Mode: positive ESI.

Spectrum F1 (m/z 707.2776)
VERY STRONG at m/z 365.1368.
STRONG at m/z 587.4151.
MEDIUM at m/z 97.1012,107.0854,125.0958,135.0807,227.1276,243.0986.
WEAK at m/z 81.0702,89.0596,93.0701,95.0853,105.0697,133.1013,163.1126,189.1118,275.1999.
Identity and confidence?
No confident match or formula. Elutes at 370 s.

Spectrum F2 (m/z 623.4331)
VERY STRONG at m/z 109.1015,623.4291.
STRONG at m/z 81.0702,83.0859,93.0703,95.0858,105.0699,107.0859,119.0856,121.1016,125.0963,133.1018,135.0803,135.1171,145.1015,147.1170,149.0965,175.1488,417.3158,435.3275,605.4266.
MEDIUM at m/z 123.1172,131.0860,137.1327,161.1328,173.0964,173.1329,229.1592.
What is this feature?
Ion formula C39H59O6+; adduct and structure open. Confidence 0.96. Elutes at 385 s.
Fragment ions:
81.0702 = C6H9+
83.0859 = C6H11+
93.0703 = C7H9+
95.0858 = C7H11+
105.0699 = C8H9+
107.0859 = C8H11+
109.1015 = C8H13+
119.0856 = C9H11+
123.1172 = C9H15+
131.0860 = C10H11+
133.1018 = C10H13+
135.0803 = C9H11O+
135.1171 = C10H15+
137.1327 = C10H17+
145.1015 = C11H13+
147.1170 = C11H15+
149.0965 = C10H13O+
161.1328 = C12H17+
173.0964 = C12H13O+
173.1329 = C13H17+
175.1488 = C13H19+
229.1592 = C16H21O+
417.3158 = C30H41O+
435.3275 = C30H43O2+
623.4291 = C39H59O6+ (precursor)

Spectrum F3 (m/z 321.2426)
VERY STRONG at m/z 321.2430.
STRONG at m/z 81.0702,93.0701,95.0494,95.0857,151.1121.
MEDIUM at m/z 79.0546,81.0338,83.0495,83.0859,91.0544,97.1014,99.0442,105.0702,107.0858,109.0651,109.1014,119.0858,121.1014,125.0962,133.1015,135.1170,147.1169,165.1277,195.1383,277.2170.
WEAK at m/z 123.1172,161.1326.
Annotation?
Ion formula C20H33O3+; adduct and structure open. Confidence 1.00. Elutes at 369 s.
Fragment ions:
79.0546 = C6H7+
81.0338 = C5H5O+
81.0702 = C6H9+
83.0495 = C5H7O+
83.0859 = C6H11+
91.0544 = C7H7+
93.0701 = C7H9+
95.0494 = C6H7O+
95.0857 = C7H11+
97.1014 = C7H13+
99.0442 = C5H7O2+
105.0702 = C8H9+
107.0858 = C8H11+
109.0651 = C7H9O+
109.1014 = C8H13+
119.0858 = C9H11+
123.1172 = C9H15+
133.1015 = C10H13+
135.1170 = C10H15+
147.1169 = C11H15+
151.1121 = C10H15O+
161.1326 = C12H17+
165.1277 = C11H17O+
195.1383 = C12H19O2+
277.2170 = C18H29O2+ loss of C2H4O
321.2430 = C20H33O3+ (precursor)

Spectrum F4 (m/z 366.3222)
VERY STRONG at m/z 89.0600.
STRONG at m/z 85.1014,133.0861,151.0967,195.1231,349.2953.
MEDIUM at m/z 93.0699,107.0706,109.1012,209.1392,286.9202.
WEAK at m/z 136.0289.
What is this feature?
Ion C19H44NO5+, likely [M+NH4]+ of C19H40O5; structure open. Likely class: Organooxygen compounds. Confidence 0.97. Elutes at 376 s.
Fragment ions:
85.1014 = C6H13+
93.0699 = C7H9+
107.0706 = C4H11O3+
109.1012 = C8H13+
151.0967 = C6H15O4+
195.1231 = C8H19O5+
209.1392 = C9H21O5+
349.2953 = C19H41O5+ loss of NH3
Ranked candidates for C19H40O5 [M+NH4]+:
2-[2-[2-(2-undecoxyethoxy)ethoxy]ethoxy]ethanol, CCCCCCCCCCCOCCOCCOCCOCCO 49%
other 51%

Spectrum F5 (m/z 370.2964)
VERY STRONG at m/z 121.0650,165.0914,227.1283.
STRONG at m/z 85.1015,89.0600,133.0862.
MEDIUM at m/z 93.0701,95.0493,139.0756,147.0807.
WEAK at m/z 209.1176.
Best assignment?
Ion C21H40NO4+, likely [M+NH4]+ of C21H36O4; structure open. Likely class: Phenol ethers. Confidence 0.99. Elutes at 387 s.
Fragment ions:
85.1015 = C6H13+
93.0701 = C7H9+
95.0493 = C6H7O+
121.0650 = C8H9O+
139.0756 = C8H11O2+
147.0807 = C10H11O+
165.0914 = C10H13O2+
227.1283 = C12H19O4+
Ranked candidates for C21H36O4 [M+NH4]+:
CCCCCCC(C)(C)c1ccc(OCCOCCOCCO)cc1 29%
other 71%

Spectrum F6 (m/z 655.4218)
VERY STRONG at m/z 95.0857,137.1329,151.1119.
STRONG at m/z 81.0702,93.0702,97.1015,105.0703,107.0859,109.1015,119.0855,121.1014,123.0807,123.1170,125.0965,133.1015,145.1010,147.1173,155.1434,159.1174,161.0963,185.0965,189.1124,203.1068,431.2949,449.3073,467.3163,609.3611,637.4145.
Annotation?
Formula only (level 4): C39H58O8, [M+H]+. Elutes at 379 s.
Fragment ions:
81.0702 = C6H9+
93.0702 = C7H9+
95.0857 = C7H11+
97.1015 = C7H13+
105.0703 = C8H9+
107.0859 = C8H11+
109.1015 = C8H13+
119.0855 = C9H11+
123.0807 = C8H11O+
123.1170 = C9H15+
133.1015 = C10H13+
137.1329 = C10H17+
145.1010 = C11H13+
147.1173 = C11H15+
151.1119 = C10H15O+
155.1434 = C10H19O+
159.1174 = C12H15+
161.0963 = C11H13O+
185.0965 = C13H13O+
189.1124 = C9H17O4+
203.1068 = C13H15O2+
431.2949 = C30H39O2+
449.3073 = C30H41O3+
467.3163 = C30H43O4+

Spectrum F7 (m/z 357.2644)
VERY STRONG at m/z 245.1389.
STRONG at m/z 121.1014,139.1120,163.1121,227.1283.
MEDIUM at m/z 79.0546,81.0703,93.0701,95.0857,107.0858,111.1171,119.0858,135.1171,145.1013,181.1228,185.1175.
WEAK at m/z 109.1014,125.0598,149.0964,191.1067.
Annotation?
Ion C20H37O5+, likely [M+H]+ of C20H36O5; structure open. Confidence 0.99. Elutes at 381 s.
Fragment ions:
79.0546 = C6H7+
81.0703 = C6H9+
93.0701 = C7H9+
95.0857 = C7H11+
107.0858 = C8H11+
111.1171 = C8H15+
119.0858 = C9H11+
135.1171 = C10H15+
139.1120 = C9H15O+
145.1013 = C11H13+
163.1121 = C11H15O+
181.1228 = C11H17O2+
185.1175 = C10H17O3+
227.1283 = C12H19O4+
245.1389 = C12H21O5+

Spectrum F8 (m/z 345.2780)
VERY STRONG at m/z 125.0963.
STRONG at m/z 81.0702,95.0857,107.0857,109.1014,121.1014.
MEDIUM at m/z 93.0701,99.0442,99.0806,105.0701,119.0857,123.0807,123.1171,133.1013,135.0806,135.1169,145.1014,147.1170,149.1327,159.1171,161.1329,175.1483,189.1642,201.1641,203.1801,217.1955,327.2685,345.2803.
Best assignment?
Ion formula C23H37O2+; adduct and structure open. Confidence 0.99. Elutes at 376 s.
Fragment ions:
81.0702 = C6H9+
93.0701 = C7H9+
95.0857 = C7H11+
99.0442 = C5H7O2+
99.0806 = C6H11O+
105.0701 = C8H9+
107.0857 = C8H11+
109.1014 = C8H13+
119.0857 = C9H11+
123.0807 = C8H11O+
123.1171 = C9H15+
133.1013 = C10H13+
135.0806 = C9H11O+
135.1169 = C10H15+
145.1014 = C11H13+
147.1170 = C11H15+
149.1327 = C11H17+
159.1171 = C12H15+
161.1329 = C12H17+
175.1483 = C13H19+
189.1642 = C14H21+
201.1641 = C15H21+
203.1801 = C15H23+
217.1955 = C16H25+
327.2685 = C23H35O+ loss of H2O
345.2803 = C23H37O2+ (precursor)
Ranked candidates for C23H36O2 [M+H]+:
2,6,10,14-tetramethyl-18-oxononadeca-2,6,10,14-tetraenal, CC(=O)CCC=C(C)CCC=C(C)CCC=C(C)CCC=C(C)C=O 13%
other 87%

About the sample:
Study organism: Homo sapiens
MS platform: Q Exactive
Material: surface swab
Setting: house
Extract: ethanol
Data set: Homechem LCMS data
Tags: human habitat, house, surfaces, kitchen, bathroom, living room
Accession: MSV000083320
